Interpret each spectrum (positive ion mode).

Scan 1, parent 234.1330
Large [over 20%]: [69.0704 [C5H9+] 90.0555 111.0443 [C6H7O2+] 111.1167 [C8H15+] 155.0697 [C8H11O3+ loss of C2H9NO2] 173.0806 [C8H13O4+ loss of C2H7NO] 193.9287 198.1122 [C10H16NO3+ loss of 2 H2O] 207.0314 217.1067 [C10H17O5+ loss of NH3]]
Medium [5 to 20%]: [113.9639 129.1278 [C8H17O+] 163.0052 181.0859 [C10H13O3+ loss of 2 H2O + NH3] 188.0705 189.0208 199.0966 [C10H15O4+ loss of H2O + NH3] 216.1231 [C10H18NO4+ loss of H2O]]
-> Composition C10H20NO5+; not identified further. Estimated probability 0.98. RT 212 s.

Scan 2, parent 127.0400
Large [over 20%]: [69.0340 [C4H5O+ loss of C2H2O2] 81.0339 [C5H5O+ loss of CH2O2] 81.0703 98.9844 109.0285 [C6H5O2+ loss of H2O] 127.0388 [precursor]]
Medium [5 to 20%]: [67.0548 71.0496 [C4H7O+ loss of C2O2] 79.0546 84.0812 85.0652 97.0287 [C5H5O2+ loss of CH2O] 109.0649 109.1012]
Small [up to 5%]: [83.0494 [C5H7O+ loss of CO2] 110.0319]
-> Composition C6H7O3+; not identified further. Estimated probability 0.91. RT 215 s.

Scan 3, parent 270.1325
Large [over 20%]: [70.0657 [C4H8N+] 234.1121 [C13H16NO3+ loss of 2 H2O] 252.1217 [C13H18NO4+ loss of H2O] 270.1327 [precursor]]
Medium [5 to 20%]: [69.0705 [C5H9+] 83.0495 [C5H7O+] 83.0858 [C6H11+] 152.0699 [C8H10NO2+] 206.1171 [C12H16NO2+ loss of CH2O2 + H2O] 208.1331 [C12H18NO2+ loss of CH2O3] 211.0434 224.1274 [C12H18NO3+ loss of CH2O2] 235.0968 [C13H15O4+ loss of H2O + NH3]]
Small [up to 5%]: [97.1015 [C7H13+] 113.9635 136.0618 161.0968 [C11H13O+] 201.0211]
-> Composition C13H20NO5+; not identified further. Estimated probability 0.99. RT 219 s.

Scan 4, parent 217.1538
Large [over 20%]: [69.0704 [C5H9+] 84.0447 [C4H6NO+] 88.1124 [C5H14N+] 111.0440 [C6H7O2+] 111.1168 [C8H15+] 155.0698 171.1486 [C9H19N2O+ loss of CH2O2] 173.0804 200.1275 [C10H18NO3+ loss of NH3]]
Medium [5 to 20%]: [71.0860 [C5H11+] 83.0494 [C5H7O+] 89.0600 [C4H9O2+] 101.0601 [C5H9O2+] 130.0496 [C5H8NO3+ loss of C5H13N] 183.1013 201.1312 217.1541 [precursor]]
Small [up to 5%]: [176.9842]
-> C10H21N2O3+; most likely C10H20N2O3 as [M+H]+. No structure assigned. Likely class: Carboxylic acids and derivatives. Estimated probability 0.99. RT 228 s.
Possible structures for C10H20N2O3 [M+H]+ (probability): 2-amino-5-oxo-5-(pentylamino)pentanoic acid, CCCCCNC(=O)CCC(N)C(=O)O 0.13; CC(C)CCNC(=O)CCC(N)C(=O)O (in silico) 0.03; not listed 0.84

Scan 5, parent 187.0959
Large [over 20%]: [81.0703 [C6H9+] 83.0495 [C5H7O+] 95.0857 [C7H11+ loss of C2H4O4] 98.9845 101.9650 107.0855 [C8H11+ loss of CH4O4] 109.0649 [C7H9O+ loss of C2H6O3] 109.1013 [C8H13+ loss of CH2O4] 113.9637 119.9752 123.0803 [C8H11O+ loss of CH2O2 + H2O] 123.1168 125.0962 [C8H13O+ loss of CH2O3] 151.0755 [C9H11O2+ loss of 2 H2O]]
Medium [5 to 20%]: [67.0550 [C5H7+] 93.0703 [C7H9+ loss of C2H6O4] 140.9949 171.0653 [C8H11O4+ loss of CH4]]
-> C9H15O4+; most likely C9H14O4 as [M+H]+. No structure assigned. Estimated probability 0.91. RT 235 s.

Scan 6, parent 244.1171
Large [over 20%]: [198.1120 [C10H16NO3+ loss of CH2O2]]
Medium [5 to 20%]: [56.0500 [C3H6N+] 141.0907 [C8H13O2+] 155.0702 [C8H11O3+ loss of C3H7NO2] 244.1179 [precursor]]
Small [up to 5%]: [227.0914 [C11H15O5+ loss of NH3]]
-> Composition C11H18NO5+; not identified further. Estimated probability 0.99. RT 238 s.

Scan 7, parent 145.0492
Large [over 20%]: [69.0340 [C4H5O+ loss of C2H4O3] 71.0496 [C4H7O+ loss of C2H2O3] 81.0703 85.0287 [C4H5O2+ loss of C2H4O2] 97.0286 [C5H5O2+ loss of CH4O2] 99.0442 [C5H7O2+ loss of CH2O2] 100.1123]
Medium [5 to 20%]: [55.0184 [C3H3O+ loss of C3H6O3] 57.0340 [C3H5O+ loss of C3H4O3] 81.0337 [C5H5O+ loss of CH2O2 + H2O] 103.9560 109.0285 [C6H5O2+ loss of 2 H2O] 109.1011 110.0088 111.0810 127.0391 [C6H7O3+ loss of H2O] 127.1118 145.0492 [precursor]]
-> Composition C6H9O4+; not identified further. Estimated probability 0.99. RT 243 s.

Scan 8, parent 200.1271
Large [over 20%]: [69.0705 [C5H9+] 111.1170 [C8H15+ loss of C2H3NO3] 200.1277 [precursor]]
Medium [5 to 20%]: [55.0548 [C4H7+] 69.0341 [C4H5O+] 70.0737 74.0970 [C4H12N+] 81.0704 [C6H9+] 83.0859 [C6H11+] 98.9845 107.0857 [C8H11+ loss of C2H7NO3] 112.1203 127.0156 130.0499 [C5H8NO3+ loss of C5H10] 137.9641]
-> Composition C10H18NO3+; not identified further. Estimated probability 0.94. RT 256 s.

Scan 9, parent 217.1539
Large [over 20%]: [69.0704 [C5H9+] 84.0448 [C4H6NO+] 88.1124 [C5H14N+] 171.1487 [C9H19N2O+ loss of CH2O2] 200.1276 [C10H18NO3+ loss of NH3]]
Medium [5 to 20%]: [71.0860 [C5H11+] 111.0442 [C6H7O2+] 111.1169 [C8H15+] 130.0497 [C5H8NO3+ loss of C5H13N] 155.0698 173.0805 201.1311 217.1541 [precursor]]
-> C10H21N2O3+; most likely C10H20N2O3 as [M+H]+. No structure assigned. Estimated probability 0.99. RT 260 s.
Possible structures for C10H20N2O3 [M+H]+ (probability): 2-amino-5-oxo-5-(pentylamino)pentanoic acid, CCCCCNC(=O)CCC(N)C(=O)O 0.13; CC(C)CCNC(=O)CCC(N)C(=O)O (in silico) 0.03; not listed 0.84

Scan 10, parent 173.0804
Large [over 20%]: [67.0548 [C5H7+] 81.0703 [C6H9+ loss of C2H4O4] 93.0703 [C7H9+ loss of CH4O4] 95.0858 [C7H11+ loss of CH2O4] 97.0651 [C6H9O+ loss of C2H4O3] 98.9845 100.0759 109.0648 [C7H9O+ loss of CH2O2 + H2O] 109.1012 111.0444 [C6H7O2+ loss of C2H6O2] 113.0961 127.0752 [C7H11O2+ loss of CH2O2] 131.9509 132.9583 137.0592 [C8H9O2+ loss of 2 H2O] 155.0697 [C8H11O3+ loss of H2O] 155.9743 173.0805 [precursor]]
-> Composition C8H13O4+; not identified further. Estimated probability 0.99. RT 276 s.

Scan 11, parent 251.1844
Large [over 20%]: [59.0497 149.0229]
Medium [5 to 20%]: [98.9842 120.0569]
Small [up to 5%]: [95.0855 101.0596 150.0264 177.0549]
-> No annotation. RT 277 s.

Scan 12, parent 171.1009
Large [over 20%]: [67.0547 [C5H7+] 69.0704 [C5H9+] 79.0546 [C6H7+ loss of C3H8O3] 83.0859 [C6H11+ loss of C3H4O3] 89.0713 93.0702 [C7H9+ loss of C2H6O3] 95.0858 [C7H11+ loss of C2H4O3] 97.0651 [C6H9O+ loss of C3H6O2] 99.0443 [C5H7O2+ loss of C4H8O] 107.0857 [C8H11+ loss of CH2O2 + H2O] 109.1014 [C8H13+ loss of CH2O3] 111.0806 [C7H11O+ loss of C2H4O2] 125.0958 [C8H13O+ loss of CH2O2] 135.0800 [C9H11O+ loss of 2 H2O] 135.1165 153.0907 [C9H13O2+ loss of H2O] 153.1271 171.1008 [precursor]]
-> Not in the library, but it fragments like 6-[(2Z)-pent-2-en-1-yl]oxan-2-one (CCC=CCC1CCCC(=O)O1) offset by +1.9793 = +O -CH2. 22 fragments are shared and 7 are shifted. Ion C9H15O3+, neutral C9H14O3. The scaffold is a hypothesis. RT 280 s.

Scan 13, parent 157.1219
Large [over 20%]: [55.0549 [C4H7+] 68.9976 69.0704 [C5H9+ loss of C4H8O2] 81.0703 [C6H9+ loss of C3H8O2] 93.0700 [C7H9+ loss of C2H8O2] 95.0857 [C7H11+ loss of C2H6O2] 97.0650 [C6H9O+ loss of C3H8O] 97.1014 [C7H13+ loss of C2H4O2] 102.0916 106.9924 111.0074 111.0804 [C7H11O+ loss of C2H6O] 111.9684 115.9641 121.1008 [C9H13+ loss of 2 H2O] 139.0023 139.0747 139.1113 [C9H15O+ loss of H2O]]
-> C9H17O2+; most likely C9H16O2 as [M+H]+. No structure assigned. Estimated probability 0.97. RT 303 s.
Possible structures for C9H16O2 [M+H]+ (probability): Delta-nonalactone, CCCCC1CCCC(=O)O1 0.11; Hept-trans-2-en-1-yl acetate, CCCCC=CCOC(C)=O 0.07; Allyl hexanoate, C=CCOC(=O)CCCCC 0.07; hex-2-en-1-yl propanoate, CCCC=CCOC(=O)CC 0.04; not listed 0.71

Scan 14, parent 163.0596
Large [over 20%]: [55.0549 [C4H7+] 57.0706 [C4H9+] 89.0600 [C4H9O2+ loss of C2H2O3] 105.0336]
Medium [5 to 20%]: [69.0340 [C4H5O+ loss of C2H6O4] 73.0288 [C3H5O2+ loss of C3H6O3] 83.0859 85.0287 [C4H5O2+ loss of C2H6O3] 99.0442 [C5H7O2+ loss of CH2O2 + H2O] 101.0963 107.0705 [C4H11O3+ loss of C2O2] 116.9630 117.0699 121.0647 134.9734 145.0647]
Small [up to 5%]: [97.0286 [C5H5O2+ loss of CH6O3] 117.0546 [C5H9O3+ loss of CH2O2]]
-> Composition C6H11O5+; not identified further. Estimated probability 0.99. RT 305 s.

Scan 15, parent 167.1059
Large [over 20%]: [81.0703 [C6H9+ loss of C4H6O2] 93.0702 [C7H9+ loss of C3H6O2] 95.0857 [C7H11+ loss of C3H4O2] 107.0856 [C8H11+ loss of C2H4O2] 109.0648 [C7H9O+ loss of C3H6O] 109.1013 [C8H13+ loss of C2H2O2] 123.0805 [C8H11O+ loss of C2H4O] 123.1166 [C9H15+ loss of CO2] 133.1008 151.0388 151.1113]
Medium [5 to 20%]: [79.0546 [C6H7+ loss of C4H8O2] 99.0442 [C5H7O2+ loss of C5H8] 111.0442 [C6H7O2+ loss of C4H8] 111.0804 [C7H11O+ loss of C3H4O] 123.0439 [C7H7O2+ loss of C3H8] 128.9507 151.0755 [C9H11O2+ loss of CH4]]
-> C10H15O2+; most likely C10H14O2 as [M+H]+. No structure assigned. Estimated probability 0.75. RT 313 s.
Possible structures for C10H14O2 [M+H]+ (probability): Nepetalactone, CC1=COC(=O)C2C(C)CCC12 0.07; Wine lactone, CC1=CC2OC(=O)C(C)C2CC1 0.04; not listed 0.89

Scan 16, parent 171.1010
Large [over 20%]: [67.0547 [C5H7+] 69.0704 [C5H9+] 83.0495 [C5H7O+ loss of C4H8O2] 83.0860 [C6H11+ loss of C3H4O3] 93.0702 [C7H9+ loss of C2H6O3] 95.0858 [C7H11+ loss of C2H4O3] 97.0653 [C6H9O+ loss of C3H6O2] 99.0444 [C5H7O2+ loss of C4H8O] 107.0856 [C8H11+ loss of CH2O2 + H2O] 109.1013 [C8H13+ loss of CH2O3] 111.0442 [C6H7O2+ loss of C3H8O] 111.0804 [C7H11O+ loss of C2H4O2] 125.0958 [C8H13O+ loss of CH2O2] 135.0796 [C9H11O+ loss of 2 H2O] 135.1164 153.0906 [C9H13O2+ loss of H2O] 153.1270 171.1007 [precursor]]
-> C9H15O3+; most likely C9H14O3 as [M+H]+. No structure assigned. Estimated probability 0.92. RT 318 s.

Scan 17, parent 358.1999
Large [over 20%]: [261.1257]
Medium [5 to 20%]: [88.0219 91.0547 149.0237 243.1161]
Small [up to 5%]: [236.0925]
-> Not annotated. RT 321 s.

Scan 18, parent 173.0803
Large [over 20%]: [67.0546 [C5H7+] 81.0703 [C6H9+ loss of C2H4O4] 85.0651 [C5H9O+ loss of C3H4O3] 95.0857 [C7H11+ loss of CH2O4] 109.0651 [C7H9O+ loss of CH2O2 + H2O] 109.1011 126.9718 127.0747 [C7H11O2+ loss of CH2O2] 131.9509 155.0701 [C8H11O3+ loss of H2O] 155.9742 173.0799 [precursor]]
Medium [5 to 20%]: [69.0703 [C5H9+] 97.0650 [C6H9O+ loss of C2H4O3] 113.0962 113.9397 132.9585 155.1060]
-> Tentative composition C8H13O4+. Estimated probability 0.59. RT 330 s.

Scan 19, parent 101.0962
Large [over 20%]: [55.0549 [C4H7+ loss of C2H6O] 59.0497 [C3H7O+ loss of C3H6] 73.0289 83.0495]
Medium [5 to 20%]: [55.0184 57.0704 [C4H9+ loss of C2H4O] 74.0605 74.0969 85.0289]
Small [up to 5%]: [58.0658 60.0450 73.0655 [C4H9O+ loss of C2H4]]
-> C6H13O+; most likely C6H12O as [M+H]+. No structure assigned. Estimated probability 0.96. RT 341 s.
Possible structures for C6H12O [M+H]+ (probability): 3-Hexen-1-ol, CCC=CCCO 0.27; 1-hexen-3-ol, C=CC(O)CCC 0.07; Methyl isobutyl ketone, CC(=O)CC(C)C 0.06; 3-Methyl-1-penten-3-ol, C=CC(C)(O)CC 0.05; not listed 0.55

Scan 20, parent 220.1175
Large [over 20%]: [139.0748 [C8H11O2+ loss of CH7NO3] 167.0700 [C9H11O3+ loss of 2 H2O + NH3]]
Medium [5 to 20%]: [83.0856 [C6H11+] 93.0702 [C7H9+] 105.0334 [C7H5O+] 111.0807 [C7H11O+] 121.1007 185.0806 [C9H13O4+ loss of H2O + NH3] 203.1773 209.0146]
Small [up to 5%]: [79.0546 [C6H7+]]
-> C9H18NO5+; most likely C9H14O5 as [M+NH4]+. No structure assigned. Estimated probability 0.96. RT 362 s.
Possible structures for C9H14O5 [M+NH4]+ (probability): 4-oxononanedioic acid, O=C(O)CCCCC(=O)CCC(=O)O 0.05; 5-oxononanedioic acid, O=C(O)CCCC(=O)CCCC(=O)O 0.05; not listed 0.90

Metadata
Organisms in the study include: Bacteria, Fungi
Instrument: Q Exactive Plus
Preparation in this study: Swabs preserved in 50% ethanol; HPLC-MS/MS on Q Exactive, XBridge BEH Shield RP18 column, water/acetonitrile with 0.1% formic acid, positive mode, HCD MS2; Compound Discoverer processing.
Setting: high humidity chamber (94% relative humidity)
Material: building material coupon swab
Data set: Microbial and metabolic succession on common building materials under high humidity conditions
